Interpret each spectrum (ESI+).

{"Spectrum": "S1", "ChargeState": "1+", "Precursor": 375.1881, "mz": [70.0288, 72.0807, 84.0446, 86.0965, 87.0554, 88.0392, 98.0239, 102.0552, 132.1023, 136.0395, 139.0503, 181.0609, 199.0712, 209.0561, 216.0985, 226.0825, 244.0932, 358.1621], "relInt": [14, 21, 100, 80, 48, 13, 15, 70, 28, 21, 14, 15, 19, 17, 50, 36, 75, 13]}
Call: C15H27N4O7+; most likely C15H26N4O7 as [M+H]+. No structure assigned. tR 3.1 min.
Structure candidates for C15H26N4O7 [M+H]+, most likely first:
  0.07 Asn-Glu-Ile, CCC(C)C(NC(=O)C(CCC(=O)O)NC(=O)C(N)CC(N)=O)C(=O)O
  0.06 Asn-Glu-Leu, CC(C)CC(NC(=O)C(CCC(=O)O)NC(=O)C(N)CC(N)=O)C(=O)O
  0.87 something else
Fragment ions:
  m/z 70.0288 C3H4NO+
  m/z 72.0807 C4H10N+
  m/z 84.0446 C4H6NO+
  m/z 86.0965 C5H12N+
  m/z 87.0554 C3H7N2O+
  m/z 88.0392 C3H6NO2+
  m/z 98.0239 C4H4NO2+
  m/z 102.0552 C4H8NO2+
  m/z 132.1023 C6H14NO2+
  m/z 136.0395 C7H6NO2+
  m/z 139.0503 C6H7N2O2+
  m/z 181.0609 C8H9N2O3+
  m/z 199.0712 C8H11N2O4+
  m/z 216.0985 C8H14N3O4+
  m/z 226.0825 C9H12N3O4+
  m/z 244.0932 C9H14N3O5+
  m/z 358.1621 C15H24N3O7+ (loss of NH3)

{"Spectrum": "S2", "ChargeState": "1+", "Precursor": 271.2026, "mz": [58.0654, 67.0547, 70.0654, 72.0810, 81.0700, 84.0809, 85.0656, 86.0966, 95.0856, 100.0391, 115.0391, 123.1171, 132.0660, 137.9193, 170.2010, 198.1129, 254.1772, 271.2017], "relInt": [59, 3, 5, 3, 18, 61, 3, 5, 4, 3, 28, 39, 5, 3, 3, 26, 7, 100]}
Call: C14H27N2O3+; most likely C14H26N2O3 as [M+H]+. No structure assigned. tR 3.2 min.
Structure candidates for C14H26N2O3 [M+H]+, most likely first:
  0.19 COC(=O)CCC(=O)NC1CC(C)(C)NC(C)(C)C1
  0.13 CC1(C)CC(NC(=O)CCCC(=O)O)CC(C)(C)N1
  0.68 something else
Fragment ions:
  m/z 58.0654 C3H8N+
  m/z 67.0547 C5H7+
  m/z 70.0654 C4H8N+
  m/z 72.0810 C4H10N+
  m/z 81.0700 C6H9+
  m/z 84.0809 C5H10N+
  m/z 85.0656 C5H9O+
  m/z 86.0966 C5H12N+
  m/z 95.0856 C7H11+
  m/z 100.0391 C4H6NO2+
  m/z 115.0391 C5H7O3+
  m/z 123.1171 C9H15+
  m/z 132.0660 C5H10NO3+
  m/z 198.1129 C10H16NO3+ (loss of C4H11N)
  m/z 254.1772 C14H24NO3+ (loss of NH3)
  m/z 271.2017 precursor

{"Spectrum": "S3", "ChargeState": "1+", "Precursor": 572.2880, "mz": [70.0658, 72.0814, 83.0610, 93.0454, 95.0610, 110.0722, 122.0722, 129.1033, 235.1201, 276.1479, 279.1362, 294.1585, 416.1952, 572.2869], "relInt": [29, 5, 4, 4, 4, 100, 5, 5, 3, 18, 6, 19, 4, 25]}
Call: C27H38N7O7+; most likely C27H37N7O7 as [M+H]+. No structure assigned. Class: Polypeptides. tR 3.2 min.
Structure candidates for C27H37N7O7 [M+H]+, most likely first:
  0.22 CC(C)C(NC(=O)CN)C(=O)NC(Cc1cnc[nH]1)C(=O)N1CCCC1C(=O)NC(Cc1ccc(O)cc1)C(=O)O (in silico)
  0.78 something else
Fragment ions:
  m/z 70.0658 C4H8N+
  m/z 72.0814 C4H10N+
  m/z 83.0610 C4H7N2+
  m/z 93.0454 C5H5N2+
  m/z 95.0610 C5H7N2+
  m/z 110.0722 C5H8N3+
  m/z 122.0722 C6H8N3+
  m/z 129.1033 C6H13N2O+
  m/z 572.2869 precursor

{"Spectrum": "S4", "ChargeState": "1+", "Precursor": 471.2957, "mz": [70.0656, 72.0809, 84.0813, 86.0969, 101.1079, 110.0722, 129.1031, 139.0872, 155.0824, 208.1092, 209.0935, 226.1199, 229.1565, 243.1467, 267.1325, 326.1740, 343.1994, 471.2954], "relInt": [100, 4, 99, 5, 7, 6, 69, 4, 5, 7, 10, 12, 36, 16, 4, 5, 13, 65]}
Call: C21H39N6O6+; most likely C21H38N6O6 as [M+H]+. No structure assigned. tR 3.2 min.
Fragment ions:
  m/z 70.0656 C4H8N+
  m/z 84.0813 C5H10N+
  m/z 86.0969 C5H12N+
  m/z 101.1079 C5H13N2+
  m/z 110.0722 C5H8N3+
  m/z 129.1031 C6H13N2O+
  m/z 139.0872 C7H11N2O+
  m/z 155.0824 C7H11N2O2+
  m/z 208.1092 C10H14N3O2+
  m/z 209.0935 C10H13N2O3+
  m/z 226.1199 C10H16N3O3+
  m/z 229.1565 C11H21N2O3+
  m/z 243.1467 C10H19N4O3+
  m/z 343.1994 C15H27N4O5+
  m/z 471.2954 precursor

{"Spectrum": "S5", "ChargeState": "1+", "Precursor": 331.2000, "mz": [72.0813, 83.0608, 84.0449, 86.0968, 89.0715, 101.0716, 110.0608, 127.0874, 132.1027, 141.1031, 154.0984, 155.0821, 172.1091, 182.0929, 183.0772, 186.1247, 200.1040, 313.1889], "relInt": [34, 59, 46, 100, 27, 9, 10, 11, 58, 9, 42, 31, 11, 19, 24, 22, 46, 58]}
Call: C14H27N4O5+; most likely C14H26N4O5 as [M+H]+. No structure assigned. tR 3.2 min.
Structure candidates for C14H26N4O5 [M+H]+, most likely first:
  0.11 Gln-Ala-Leu, CC(C)CC(NC(=O)C(C)NC(=O)C(N)CCC(N)=O)C(=O)O
  0.89 something else
Fragment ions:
  m/z 72.0813 C4H10N+
  m/z 83.0608 C4H7N2+
  m/z 84.0449 C4H6NO+
  m/z 86.0968 C5H12N+
  m/z 89.0715 C3H9N2O+
  m/z 101.0716 C4H9N2O+
  m/z 110.0608 C6H8NO+
  m/z 127.0874 C6H11N2O+
  m/z 132.1027 C6H14NO2+
  m/z 141.1031 C7H13N2O+
  m/z 154.0984 C7H12N3O+
  m/z 155.0821 C7H11N2O2+
  m/z 172.1091 C7H14N3O2+
  m/z 182.0929 C8H12N3O2+
  m/z 183.0772 C8H11N2O3+
  m/z 186.1247 C8H16N3O2+
  m/z 200.1040 C8H14N3O3+
  m/z 313.1889 C14H25N4O4+ (loss of H2O)

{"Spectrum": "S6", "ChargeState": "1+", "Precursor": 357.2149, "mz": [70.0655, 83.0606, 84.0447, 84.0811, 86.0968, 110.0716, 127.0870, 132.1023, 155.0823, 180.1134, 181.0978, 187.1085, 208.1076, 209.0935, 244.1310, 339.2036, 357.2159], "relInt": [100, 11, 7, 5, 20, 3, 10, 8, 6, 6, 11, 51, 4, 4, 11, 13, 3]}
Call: C16H29N4O5+; most likely C16H28N4O5 as [M+H]+. No structure assigned. tR 3.4 min.
Structure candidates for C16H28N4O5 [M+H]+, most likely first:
  0.20 CCC(C)C(N)C(=O)NCC(=O)N1CCCC1C(=O)NC(C)C(=O)O (in silico)
  0.80 something else
Fragment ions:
  m/z 70.0655 C4H8N+
  m/z 83.0606 C4H7N2+
  m/z 84.0447 C4H6NO+
  m/z 84.0811 C5H10N+
  m/z 86.0968 C5H12N+
  m/z 127.0870 C6H11N2O+
  m/z 132.1023 C6H14NO2+
  m/z 155.0823 C7H11N2O2+
  m/z 180.1134 C9H14N3O+
  m/z 181.0978 C9H13N2O2+
  m/z 187.1085 C8H15N2O3+
  m/z 244.1310 C10H18N3O4+
  m/z 339.2036 C16H27N4O4+ (loss of H2O)
  m/z 357.2159 precursor

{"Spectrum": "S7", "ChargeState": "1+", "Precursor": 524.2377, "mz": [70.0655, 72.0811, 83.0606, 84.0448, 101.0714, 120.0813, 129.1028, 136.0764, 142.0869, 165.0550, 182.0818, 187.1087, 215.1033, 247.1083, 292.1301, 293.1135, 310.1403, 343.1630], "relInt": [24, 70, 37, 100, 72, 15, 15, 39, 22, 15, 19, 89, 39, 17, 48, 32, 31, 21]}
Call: C23H34N5O9+; most likely C23H33N5O9 as [M+H]+. No structure assigned. tR 3.4 min.
Structure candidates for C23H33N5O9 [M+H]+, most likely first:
  0.22 CC(C)C(NC(=O)C(N)CC(=O)O)C(=O)NC(CCC(N)=O)C(=O)NC(Cc1ccc(O)cc1)C(=O)O (in silico)
  0.78 something else
Fragment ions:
  m/z 70.0655 C4H8N+
  m/z 72.0811 C4H10N+
  m/z 83.0606 C4H7N2+
  m/z 84.0448 C4H6NO+
  m/z 101.0714 C4H9N2O+
  m/z 120.0813 C8H10N+
  m/z 129.1028 C6H13N2O+
  m/z 136.0764 C8H10NO+
  m/z 142.0869 C7H12NO2+
  m/z 165.0550 C9H9O3+
  m/z 182.0818 C9H12NO3+
  m/z 187.1087 C8H15N2O3+
  m/z 215.1033 C9H15N2O4+
  m/z 247.1083 C13H15N2O3+
  m/z 292.1301 C14H18N3O4+
  m/z 293.1135 C14H17N2O5+
  m/z 310.1403 C14H20N3O5+
  m/z 343.1630 C14H23N4O6+

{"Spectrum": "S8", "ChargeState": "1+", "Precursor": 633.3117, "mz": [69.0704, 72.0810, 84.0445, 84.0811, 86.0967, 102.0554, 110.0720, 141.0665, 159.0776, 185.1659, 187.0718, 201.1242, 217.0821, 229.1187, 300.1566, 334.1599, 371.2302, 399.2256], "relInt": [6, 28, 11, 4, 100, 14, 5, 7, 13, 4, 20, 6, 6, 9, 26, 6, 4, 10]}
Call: C26H45N6O12+; most likely C26H44N6O12 as [M+H]+. No structure assigned. tR 3.4 min.
Structure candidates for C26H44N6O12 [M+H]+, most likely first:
  0.15 CCC(C)C(NC(=O)C(CCC(=O)O)NC(=O)CN)C(=O)NC(C(=O)NC(CCC(=O)O)C(=O)NC(CO)C(=O)O)C(C)C (in silico)
  0.85 something else
Fragment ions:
  m/z 69.0704 C5H9+
  m/z 72.0810 C4H10N+
  m/z 84.0445 C4H6NO+
  m/z 86.0967 C5H12N+
  m/z 102.0554 C4H8NO2+
  m/z 110.0720 C5H8N3+
  m/z 141.0665 C6H9N2O2+
  m/z 159.0776 C6H11N2O3+
  m/z 201.1242 C9H17N2O3+
  m/z 300.1566 C13H22N3O5+

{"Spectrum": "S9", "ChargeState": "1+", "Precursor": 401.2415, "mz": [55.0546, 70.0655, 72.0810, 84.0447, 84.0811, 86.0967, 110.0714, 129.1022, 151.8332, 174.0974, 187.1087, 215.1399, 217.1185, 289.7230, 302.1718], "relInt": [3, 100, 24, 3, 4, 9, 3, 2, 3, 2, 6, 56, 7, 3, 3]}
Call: C18H33N4O6+; most likely C18H32N4O6 as [M+H]+. No structure assigned. tR 3.4 min.
Structure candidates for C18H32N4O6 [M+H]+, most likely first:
  0.07 CC(C)C(N)C(=O)NC(CO)C(=O)N1CCCC1C(=O)NC(C(=O)O)C(C)C (in silico)
  0.04 CC(C)C(NC(=O)C1CCCN1C(=O)C(NC(=O)C(N)CO)C(C)C)C(=O)O (in silico)
  0.89 something else
Fragment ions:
  m/z 70.0655 C4H8N+
  m/z 72.0810 C4H10N+
  m/z 84.0811 C5H10N+
  m/z 86.0967 C5H12N+
  m/z 187.1087 C8H15N2O3+
  m/z 215.1399 C10H19N2O3+
  m/z 217.1185 C9H17N2O4+

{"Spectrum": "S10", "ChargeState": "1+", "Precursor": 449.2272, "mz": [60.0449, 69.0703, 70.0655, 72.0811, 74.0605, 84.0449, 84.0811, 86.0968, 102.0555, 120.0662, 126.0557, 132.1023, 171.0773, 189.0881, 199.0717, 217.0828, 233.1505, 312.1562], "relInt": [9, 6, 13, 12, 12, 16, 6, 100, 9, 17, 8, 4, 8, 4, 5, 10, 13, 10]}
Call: C18H33N4O9+; most likely C18H32N4O9 as [M+H]+. No structure assigned. tR 3.5 min.
Structure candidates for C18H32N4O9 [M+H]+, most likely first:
  0.09 CCC(C)C(NC(=O)C(CO)NC(=O)C(N)CCC(=O)O)C(=O)NC(C(=O)O)C(C)O (in silico)
  0.03 CC(C)CC(NC(=O)C(CO)NC(=O)C(N)CCC(=O)O)C(=O)NC(C(=O)O)C(C)O (in silico)
  0.88 something else
Fragment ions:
  m/z 60.0449 C2H6NO+
  m/z 69.0703 C5H9+
  m/z 70.0655 C4H8N+
  m/z 72.0811 C4H10N+
  m/z 74.0605 C3H8NO+
  m/z 84.0449 C4H6NO+
  m/z 84.0811 C5H10N+
  m/z 86.0968 C5H12N+
  m/z 102.0555 C4H8NO2+
  m/z 120.0662 C4H10NO3+
  m/z 126.0557 C6H8NO2+
  m/z 132.1023 C6H14NO2+
  m/z 171.0773 C7H11N2O3+
  m/z 189.0881 C7H13N2O4+
  m/z 199.0717 C8H11N2O4+
  m/z 217.0828 C8H13N2O5+
  m/z 233.1505 C10H21N2O4+
  m/z 312.1562 C14H22N3O5+

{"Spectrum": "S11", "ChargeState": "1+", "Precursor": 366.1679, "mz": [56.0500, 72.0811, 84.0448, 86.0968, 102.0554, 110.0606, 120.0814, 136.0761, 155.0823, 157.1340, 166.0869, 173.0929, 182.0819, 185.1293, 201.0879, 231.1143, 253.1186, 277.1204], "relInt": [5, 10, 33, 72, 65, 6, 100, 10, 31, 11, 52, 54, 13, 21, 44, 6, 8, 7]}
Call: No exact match. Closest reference: Glu-Val-Phe, CC(C)C(NC(=O)C(N)CCC(=O)O)C(=O)NC(Cc1ccccc1)C(=O)O ([M+H]+ 394.1973), shifted by -28.0313 (-C2H4). Likely C17H23N3O6, observed as [M+H]+. Treat the relationship as a lead only. tR 3.5 min.
Fragment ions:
  m/z 56.0500 C3H6N+
  m/z 72.0811 C4H10N+
  m/z 84.0448 C4H6NO+
  m/z 86.0968 C5H12N+
  m/z 102.0554 C4H8NO2+
  m/z 110.0606 C6H8NO+
  m/z 120.0814 C8H10N+
  m/z 136.0761 C8H10NO+
  m/z 155.0823 C7H11N2O2+
  m/z 157.1340 C8H17N2O+
  m/z 166.0869 C9H12NO2+
  m/z 173.0929 C7H13N2O3+
  m/z 201.0879 C8H13N2O4+

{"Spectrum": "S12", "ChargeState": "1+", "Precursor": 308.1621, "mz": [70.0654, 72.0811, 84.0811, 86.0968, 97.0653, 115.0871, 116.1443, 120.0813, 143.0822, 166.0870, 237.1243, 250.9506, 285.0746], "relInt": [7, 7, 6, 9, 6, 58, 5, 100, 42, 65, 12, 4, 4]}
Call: C15H22N3O4+; most likely C15H21N3O4 as [M+H]+. No structure assigned. tR 3.6 min.
Fragment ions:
  m/z 70.0654 C4H8N+
  m/z 72.0811 C4H10N+
  m/z 84.0811 C5H10N+
  m/z 86.0968 C5H12N+
  m/z 97.0653 C6H9O+
  m/z 115.0871 C5H11N2O+
  m/z 116.1443 C7H18N+
  m/z 120.0813 C8H10N+
  m/z 143.0822 C6H11N2O2+
  m/z 166.0870 C9H12NO2+
  m/z 237.1243 C12H17N2O3+ (loss of C3H5NO)

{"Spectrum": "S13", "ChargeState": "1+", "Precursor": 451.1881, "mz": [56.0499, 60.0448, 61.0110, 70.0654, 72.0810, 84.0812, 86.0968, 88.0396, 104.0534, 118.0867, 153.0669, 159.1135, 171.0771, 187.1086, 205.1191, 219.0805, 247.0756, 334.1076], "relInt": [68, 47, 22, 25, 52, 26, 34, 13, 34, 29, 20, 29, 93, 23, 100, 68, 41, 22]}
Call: C17H31N4O8S+; most likely C17H30N4O8S as [M+H]+. No structure assigned. tR 3.6 min.
Structure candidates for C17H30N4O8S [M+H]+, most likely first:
  0.19 CSCCC(NC(=O)C(N)CC(=O)O)C(=O)NC(CO)C(=O)NC(C(=O)O)C(C)C (in silico)
  0.81 something else
Fragment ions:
  m/z 56.0499 C3H6N+
  m/z 60.0448 C2H6NO+
  m/z 61.0110 C2H5S+
  m/z 70.0654 C4H8N+
  m/z 72.0810 C4H10N+
  m/z 84.0812 C5H10N+
  m/z 86.0968 C5H12N+
  m/z 88.0396 C3H6NO2+
  m/z 104.0534 C4H10NS+
  m/z 118.0867 C5H12NO2+
  m/z 153.0669 C7H9N2O2+
  m/z 159.1135 C7H15N2O2+
  m/z 171.0771 C7H11N2O3+
  m/z 187.1086 C8H15N2O3+
  m/z 205.1191 C8H17N2O4+
  m/z 334.1076 C12H20N3O6S+

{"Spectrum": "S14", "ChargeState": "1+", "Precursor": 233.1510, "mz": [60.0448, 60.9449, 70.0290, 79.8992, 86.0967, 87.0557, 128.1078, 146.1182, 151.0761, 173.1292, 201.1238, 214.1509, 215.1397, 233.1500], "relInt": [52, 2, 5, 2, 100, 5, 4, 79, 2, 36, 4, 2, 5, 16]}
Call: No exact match. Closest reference: Serylleucine, CC(C)CC(NC(=O)C(N)CO)C(=O)O ([M+H]+ 219.1339), shifted by +14.0157 (+CH2). Ion C10H21N2O4+, neutral C10H20N2O4. Most simply one more CH2 (methylated form or homolog), position undetermined. The link is tentative. tR 3.7 min.
Fragment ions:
  m/z 60.0448 C2H6NO+
  m/z 70.0290 C3H4NO+
  m/z 86.0967 C5H12N+
  m/z 87.0557 C3H7N2O+
  m/z 128.1078 C7H14NO+
  m/z 146.1182 C7H16NO2+ (loss of C3H5NO2)
  m/z 173.1292 C8H17N2O2+ (loss of C2H4O2)
  m/z 201.1238 C9H17N2O3+ (loss of CH4O)
  m/z 215.1397 C10H19N2O3+ (loss of H2O)
  m/z 233.1500 precursor

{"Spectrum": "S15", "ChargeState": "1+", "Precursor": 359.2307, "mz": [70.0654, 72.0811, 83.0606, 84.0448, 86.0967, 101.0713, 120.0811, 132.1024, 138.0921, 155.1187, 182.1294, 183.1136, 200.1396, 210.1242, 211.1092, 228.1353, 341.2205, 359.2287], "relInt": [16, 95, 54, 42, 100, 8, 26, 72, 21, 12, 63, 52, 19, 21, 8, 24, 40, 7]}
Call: C16H31N4O5+; most likely C16H30N4O5 as [M+H]+. No structure assigned. tR 3.7 min.
Structure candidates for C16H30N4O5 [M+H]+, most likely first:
  0.16 Gln-Val-Leu, CC(C)CC(NC(=O)C(NC(=O)C(N)CCC(N)=O)C(C)C)C(=O)O
  0.84 something else
Fragment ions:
  m/z 70.0654 C4H8N+
  m/z 72.0811 C4H10N+
  m/z 83.0606 C4H7N2+
  m/z 84.0448 C4H6NO+
  m/z 86.0967 C5H12N+
  m/z 101.0713 C4H9N2O+
  m/z 120.0811 C8H10N+
  m/z 132.1024 C6H14NO2+
  m/z 138.0921 C8H12NO+
  m/z 155.1187 C8H15N2O+
  m/z 182.1294 C9H16N3O+
  m/z 183.1136 C9H15N2O2+
  m/z 200.1396 C9H18N3O2+
  m/z 210.1242 C10H16N3O2+
  m/z 211.1092 C10H15N2O3+
  m/z 228.1353 C10H18N3O3+
  m/z 341.2205 C16H29N4O4+ (loss of H2O)
  m/z 359.2287 precursor

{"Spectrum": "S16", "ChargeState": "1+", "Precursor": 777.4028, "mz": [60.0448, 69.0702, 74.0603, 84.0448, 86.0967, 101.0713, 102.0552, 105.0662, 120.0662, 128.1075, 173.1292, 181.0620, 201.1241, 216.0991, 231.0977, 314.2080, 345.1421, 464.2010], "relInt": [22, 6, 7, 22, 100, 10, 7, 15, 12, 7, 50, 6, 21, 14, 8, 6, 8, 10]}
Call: C32H57N8O14+; most likely C32H56N8O14 as [M+H]+. No structure assigned. tR 3.7 min.
Fragment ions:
  m/z 60.0448 C2H6NO+
  m/z 69.0702 C5H9+
  m/z 74.0603 C3H8NO+
  m/z 84.0448 C4H6NO+
  m/z 86.0967 C5H12N+
  m/z 101.0713 C4H9N2O+
  m/z 102.0552 C4H8NO2+
  m/z 105.0662 C3H9N2O2+
  m/z 120.0662 C4H10NO3+
  m/z 128.1075 C7H14NO+
  m/z 173.1292 C8H17N2O2+
  m/z 181.0620 C8H9N2O3+
  m/z 201.1241 C9H17N2O3+

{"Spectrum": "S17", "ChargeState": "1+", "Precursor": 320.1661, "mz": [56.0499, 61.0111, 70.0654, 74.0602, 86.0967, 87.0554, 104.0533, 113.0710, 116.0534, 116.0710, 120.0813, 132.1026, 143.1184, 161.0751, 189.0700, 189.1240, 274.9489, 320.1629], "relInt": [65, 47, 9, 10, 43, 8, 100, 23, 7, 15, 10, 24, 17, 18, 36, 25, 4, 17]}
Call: C13H26N3O4S+; most likely C13H25N3O4S as [M+H]+. No structure assigned. tR 3.9 min.
Fragment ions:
  m/z 56.0499 C3H6N+
  m/z 61.0111 C2H5S+
  m/z 70.0654 C4H8N+
  m/z 74.0602 C3H8NO+
  m/z 86.0967 C5H12N+
  m/z 87.0554 C3H7N2O+
  m/z 104.0533 C4H10NS+
  m/z 113.0710 C5H9N2O+
  m/z 116.0534 C5H10NS+
  m/z 116.0710 C5H10NO2+
  m/z 120.0813 C8H10N+
  m/z 132.1026 C6H14NO2+
  m/z 143.1184 C7H15N2O+
  m/z 161.0751 C6H13N2OS+
  m/z 189.0700 C7H13N2O2S+
  m/z 189.1240 C8H17N2O3+
  m/z 320.1629 precursor

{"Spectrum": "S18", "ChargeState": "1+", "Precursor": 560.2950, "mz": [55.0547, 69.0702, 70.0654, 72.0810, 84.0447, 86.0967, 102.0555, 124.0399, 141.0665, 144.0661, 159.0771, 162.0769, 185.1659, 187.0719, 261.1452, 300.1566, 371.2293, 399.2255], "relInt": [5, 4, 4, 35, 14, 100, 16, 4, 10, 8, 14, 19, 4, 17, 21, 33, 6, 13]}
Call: C24H42N5O10+; most likely C24H41N5O10 as [M+H]+. No structure assigned. tR 3.9 min.
Fragment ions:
  m/z 55.0547 C4H7+
  m/z 69.0702 C5H9+
  m/z 70.0654 C4H8N+
  m/z 72.0810 C4H10N+
  m/z 84.0447 C4H6NO+
  m/z 86.0967 C5H12N+
  m/z 102.0555 C4H8NO2+
  m/z 124.0399 C6H6NO2+
  m/z 141.0665 C6H9N2O2+
  m/z 144.0661 C6H10NO3+
  m/z 159.0771 C6H11N2O3+
  m/z 185.1659 C10H21N2O+
  m/z 187.0719 C7H11N2O4+
  m/z 261.1452 C11H21N2O5+
  m/z 300.1566 C13H22N3O5+

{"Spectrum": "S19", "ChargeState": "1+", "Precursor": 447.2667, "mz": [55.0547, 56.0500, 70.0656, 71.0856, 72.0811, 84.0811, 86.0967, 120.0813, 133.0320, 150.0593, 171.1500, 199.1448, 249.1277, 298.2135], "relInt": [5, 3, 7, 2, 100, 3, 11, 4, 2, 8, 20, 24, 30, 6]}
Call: C20H39N4O5S+; most likely C20H38N4O5S as [M+H]+. No structure assigned. tR 4.0 min.
Structure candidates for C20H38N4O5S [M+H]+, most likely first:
  0.17 CSCCC(NC(=O)C(NC(=O)C(NC(=O)C(N)C(C)C)C(C)C)C(C)C)C(=O)O (in silico)
  0.83 something else
Fragment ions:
  m/z 55.0547 C4H7+
  m/z 70.0656 C4H8N+
  m/z 72.0811 C4H10N+
  m/z 86.0967 C5H12N+
  m/z 120.0813 C8H10N+
  m/z 150.0593 C5H12NO2S+
  m/z 171.1500 C9H19N2O+
  m/z 199.1448 C10H19N2O2+
  m/z 249.1277 C10H21N2O3S+
  m/z 298.2135 C15H28N3O3+

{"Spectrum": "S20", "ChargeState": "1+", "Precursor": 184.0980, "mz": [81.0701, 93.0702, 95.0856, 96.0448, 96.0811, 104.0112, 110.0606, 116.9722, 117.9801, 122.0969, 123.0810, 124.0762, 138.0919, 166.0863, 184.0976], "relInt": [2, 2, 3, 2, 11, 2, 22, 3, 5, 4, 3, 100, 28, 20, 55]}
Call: C9H14NO3+; most likely C9H13NO3 as [M+H]+. No structure assigned. tR 4.1 min.
Structure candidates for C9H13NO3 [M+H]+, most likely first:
  0.07 CC1(C)OC(=O)C2C(=O)NCCC21
  0.04 O=C(O)CC12CCCN1C(=O)CC2 (in silico)
  0.89 something else
Fragment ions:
  m/z 96.0811 C6H10N+ (loss of C3H4O3)
  m/z 110.0606 C6H8NO+ (loss of C3H6O2)
  m/z 122.0969 C8H12N+ (loss of CH2O3)
  m/z 124.0762 C7H10NO+ (loss of C2H4O2)
  m/z 138.0919 C8H12NO+ (loss of CH2O2)
  m/z 166.0863 C9H12NO2+ (loss of H2O)
  m/z 184.0976 precursor

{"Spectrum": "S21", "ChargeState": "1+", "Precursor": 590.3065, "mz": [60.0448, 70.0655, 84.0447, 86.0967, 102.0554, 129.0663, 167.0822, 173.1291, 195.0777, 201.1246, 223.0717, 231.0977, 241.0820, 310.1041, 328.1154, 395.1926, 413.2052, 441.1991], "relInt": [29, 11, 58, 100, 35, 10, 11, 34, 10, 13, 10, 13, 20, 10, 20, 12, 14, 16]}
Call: C25H44N5O11+; most likely C25H43N5O11 as [M+H]+. No structure assigned. tR 4.1 min.
Fragment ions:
  m/z 60.0448 C2H6NO+
  m/z 70.0655 C4H8N+
  m/z 84.0447 C4H6NO+
  m/z 86.0967 C5H12N+
  m/z 102.0554 C4H8NO2+
  m/z 129.0663 C5H9N2O2+
  m/z 167.0822 C8H11N2O2+
  m/z 173.1291 C8H17N2O2+
  m/z 195.0777 C9H11N2O3+
  m/z 201.1246 C9H17N2O3+
  m/z 223.0717 C10H11N2O4+
  m/z 231.0977 C9H15N2O5+
  m/z 241.0820 C10H13N2O5+
  m/z 310.1041 C13H16N3O6+
  m/z 328.1154 C13H18N3O7+
  m/z 441.1991 C19H29N4O8+

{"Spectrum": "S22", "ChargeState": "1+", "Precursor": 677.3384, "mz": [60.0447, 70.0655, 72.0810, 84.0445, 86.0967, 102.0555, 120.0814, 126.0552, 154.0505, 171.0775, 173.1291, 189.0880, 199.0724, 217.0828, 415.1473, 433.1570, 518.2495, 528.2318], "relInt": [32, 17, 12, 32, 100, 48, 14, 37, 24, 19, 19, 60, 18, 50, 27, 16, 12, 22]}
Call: C28H49N6O13+; most likely C28H48N6O13 as [M+H]+. No structure assigned. tR 4.1 min.
Fragment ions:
  m/z 60.0447 C2H6NO+
  m/z 70.0655 C4H8N+
  m/z 72.0810 C4H10N+
  m/z 84.0445 C4H6NO+
  m/z 86.0967 C5H12N+
  m/z 102.0555 C4H8NO2+
  m/z 120.0814 C8H10N+
  m/z 126.0552 C6H8NO2+
  m/z 154.0505 C7H8NO3+
  m/z 171.0775 C7H11N2O3+
  m/z 173.1291 C8H17N2O2+

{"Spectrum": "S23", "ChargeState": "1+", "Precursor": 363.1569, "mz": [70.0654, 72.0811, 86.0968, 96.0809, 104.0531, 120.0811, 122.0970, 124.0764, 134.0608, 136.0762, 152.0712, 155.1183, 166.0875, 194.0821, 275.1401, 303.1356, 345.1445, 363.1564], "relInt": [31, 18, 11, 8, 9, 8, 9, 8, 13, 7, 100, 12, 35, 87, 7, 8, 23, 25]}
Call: C18H23N2O6+; most likely C18H22N2O6 as [M+H]+. No structure assigned. tR 4.1 min.
Fragment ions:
  m/z 70.0654 C4H8N+
  m/z 72.0811 C4H10N+
  m/z 86.0968 C5H12N+
  m/z 96.0809 C6H10N+
  m/z 120.0811 C8H10N+
  m/z 122.0970 C8H12N+
  m/z 124.0764 C7H10NO+
  m/z 134.0608 C8H8NO+
  m/z 136.0762 C8H10NO+
  m/z 152.0712 C8H10NO2+
  m/z 155.1183 C8H15N2O+
  m/z 166.0875 C9H12NO2+
  m/z 194.0821 C10H12NO3+
  m/z 275.1401 C15H19N2O3+ (loss of C3H4O3)
  m/z 303.1356 C16H19N2O4+ (loss of C2H4O2)
  m/z 345.1445 C18H21N2O5+ (loss of H2O)
  m/z 363.1564 precursor

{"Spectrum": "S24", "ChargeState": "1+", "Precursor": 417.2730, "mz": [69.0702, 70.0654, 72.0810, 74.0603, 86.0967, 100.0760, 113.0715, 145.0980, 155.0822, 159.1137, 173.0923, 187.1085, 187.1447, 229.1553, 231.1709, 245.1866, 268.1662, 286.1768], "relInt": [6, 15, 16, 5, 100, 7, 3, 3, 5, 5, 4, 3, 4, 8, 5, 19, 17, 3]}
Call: C19H37N4O6+; most likely C19H36N4O6 as [M+H]+. No structure assigned. tR 4.1 min.
Structure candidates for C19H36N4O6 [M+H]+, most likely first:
  0.07 CCC(C)C(NC(=O)C(CC(C)C)NC(=O)C(NC(=O)C(C)N)C(C)O)C(=O)O (in silico)
  0.04 CCC(C)C(NC(=O)C(NC(=O)C(C)N)C(C)O)C(=O)NC(CC(C)C)C(=O)O (in silico)
  0.03 CCC(C)C(NC(=O)C(NC(=O)C(NC(=O)C(C)N)C(C)O)C(C)CC)C(=O)O (in silico)
  0.86 something else
Fragment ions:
  m/z 69.0702 C5H9+
  m/z 70.0654 C4H8N+
  m/z 72.0810 C4H10N+
  m/z 74.0603 C3H8NO+
  m/z 86.0967 C5H12N+
  m/z 100.0760 C5H10NO+
  m/z 155.0822 C7H11N2O2+
  m/z 159.1137 C7H15N2O2+
  m/z 173.0923 C7H13N2O3+
  m/z 187.1447 C9H19N2O2+
  m/z 229.1553 C11H21N2O3+
  m/z 231.1709 C11H23N2O3+
  m/z 245.1866 C12H25N2O3+
  m/z 268.1662 C13H22N3O3+

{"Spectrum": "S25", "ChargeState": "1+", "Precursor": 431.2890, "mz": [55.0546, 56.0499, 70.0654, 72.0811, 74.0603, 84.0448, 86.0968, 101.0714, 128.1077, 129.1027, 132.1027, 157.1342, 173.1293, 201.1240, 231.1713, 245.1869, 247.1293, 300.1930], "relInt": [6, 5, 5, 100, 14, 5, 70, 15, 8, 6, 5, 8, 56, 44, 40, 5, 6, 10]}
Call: C20H39N4O6+; most likely C20H38N4O6 as [M+H]+. No structure assigned. tR 4.1 min.
Fragment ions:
  m/z 55.0546 C4H7+
  m/z 56.0499 C3H6N+
  m/z 70.0654 C4H8N+
  m/z 72.0811 C4H10N+
  m/z 74.0603 C3H8NO+
  m/z 84.0448 C4H6NO+
  m/z 86.0968 C5H12N+
  m/z 101.0714 C4H9N2O+
  m/z 128.1077 C7H14NO+
  m/z 129.1027 C6H13N2O+
  m/z 132.1027 C6H14NO2+
  m/z 157.1342 C8H17N2O+
  m/z 173.1293 C8H17N2O2+
  m/z 201.1240 C9H17N2O3+
  m/z 231.1713 C11H23N2O3+
  m/z 245.1869 C12H25N2O3+
  m/z 247.1293 C10H19N2O5+
  m/z 300.1930 C14H26N3O4+

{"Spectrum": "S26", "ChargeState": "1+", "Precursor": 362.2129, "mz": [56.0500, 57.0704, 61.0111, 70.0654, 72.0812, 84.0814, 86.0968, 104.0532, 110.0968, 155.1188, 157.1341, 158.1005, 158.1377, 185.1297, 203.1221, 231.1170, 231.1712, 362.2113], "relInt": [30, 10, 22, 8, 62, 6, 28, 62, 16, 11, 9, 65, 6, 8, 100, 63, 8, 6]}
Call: C16H32N3O4S+; most likely C16H31N3O4S as [M+H]+. No structure assigned. tR 4.2 min.
Fragment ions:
  m/z 56.0500 C3H6N+
  m/z 57.0704 C4H9+
  m/z 61.0111 C2H5S+
  m/z 70.0654 C4H8N+
  m/z 72.0812 C4H10N+
  m/z 84.0814 C5H10N+
  m/z 86.0968 C5H12N+
  m/z 104.0532 C4H10NS+
  m/z 110.0968 C7H12N+
  m/z 155.1188 C8H15N2O+
  m/z 157.1341 C8H17N2O+
  m/z 158.1005 C8H16NS+
  m/z 185.1297 C9H17N2O2+
  m/z 203.1221 C9H19N2OS+
  m/z 231.1170 C10H19N2O2S+
  m/z 231.1712 C11H23N2O3+
  m/z 362.2113 precursor

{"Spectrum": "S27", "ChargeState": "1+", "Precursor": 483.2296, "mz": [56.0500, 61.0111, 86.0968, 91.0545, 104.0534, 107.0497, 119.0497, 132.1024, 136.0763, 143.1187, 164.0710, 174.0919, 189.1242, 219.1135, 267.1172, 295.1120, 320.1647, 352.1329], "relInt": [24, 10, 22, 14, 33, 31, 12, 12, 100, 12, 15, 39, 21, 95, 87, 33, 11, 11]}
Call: C22H35N4O6S+; most likely C22H34N4O6S as [M+H]+. No structure assigned. tR 4.2 min.
Fragment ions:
  m/z 56.0500 C3H6N+
  m/z 61.0111 C2H5S+
  m/z 86.0968 C5H12N+
  m/z 91.0545 C7H7+
  m/z 104.0534 C4H10NS+
  m/z 107.0497 C7H7O+
  m/z 119.0497 C8H7O+
  m/z 132.1024 C6H14NO2+
  m/z 136.0763 C8H10NO+
  m/z 143.1187 C7H15N2O+
  m/z 164.0710 C9H10NO2+
  m/z 174.0919 C11H12NO+
  m/z 189.1242 C8H17N2O3+
  m/z 219.1135 C12H15N2O2+
  m/z 267.1172 C13H19N2O2S+
  m/z 295.1120 C14H19N2O3S+
  m/z 352.1329 C16H22N3O4S+

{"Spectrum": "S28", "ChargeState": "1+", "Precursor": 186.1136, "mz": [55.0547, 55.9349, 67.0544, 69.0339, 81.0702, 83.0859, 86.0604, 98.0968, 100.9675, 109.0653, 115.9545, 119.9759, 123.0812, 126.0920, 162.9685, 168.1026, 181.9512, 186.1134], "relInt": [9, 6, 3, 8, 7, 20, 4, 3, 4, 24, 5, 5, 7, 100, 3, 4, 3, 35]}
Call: C9H16NO3+; most likely C9H15NO3 as [M+H]+. No structure assigned. tR 4.2 min.
Fragment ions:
  m/z 55.0547 C4H7+
  m/z 69.0339 C4H5O+
  m/z 81.0702 C6H9+
  m/z 83.0859 C6H11+
  m/z 109.0653 C7H9O+ (loss of C2H7NO2)
  m/z 123.0812 C8H11O+ (loss of CH5NO2)
  m/z 126.0920 C7H12NO+ (loss of C2H4O2)
  m/z 186.1134 precursor

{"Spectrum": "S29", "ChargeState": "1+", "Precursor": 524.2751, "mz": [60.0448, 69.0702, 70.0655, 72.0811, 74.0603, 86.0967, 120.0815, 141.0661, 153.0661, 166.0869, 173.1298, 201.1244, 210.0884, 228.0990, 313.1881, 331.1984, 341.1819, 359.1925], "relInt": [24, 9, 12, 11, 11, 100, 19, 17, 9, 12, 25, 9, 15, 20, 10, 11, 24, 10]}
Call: C24H38N5O8+; most likely C24H37N5O8 as [M+H]+. No structure assigned. Class: Carboxylic acids and derivatives. tR 4.3 min.
Fragment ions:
  m/z 60.0448 C2H6NO+
  m/z 69.0702 C5H9+
  m/z 70.0655 C4H8N+
  m/z 72.0811 C4H10N+
  m/z 74.0603 C3H8NO+
  m/z 86.0967 C5H12N+
  m/z 120.0815 C8H10N+
  m/z 141.0661 C6H9N2O2+
  m/z 153.0661 C7H9N2O2+
  m/z 166.0869 C9H12NO2+
  m/z 173.1298 C8H17N2O2+
  m/z 201.1244 C9H17N2O3+
  m/z 210.0884 C9H12N3O3+
  m/z 228.0990 C9H14N3O4+
  m/z 331.1984 C14H27N4O5+
  m/z 341.1819 C15H25N4O5+
  m/z 359.1925 C15H27N4O6+

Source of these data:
Organism or sample type: Mus musculus
Acquired on: Q Exactive
Study: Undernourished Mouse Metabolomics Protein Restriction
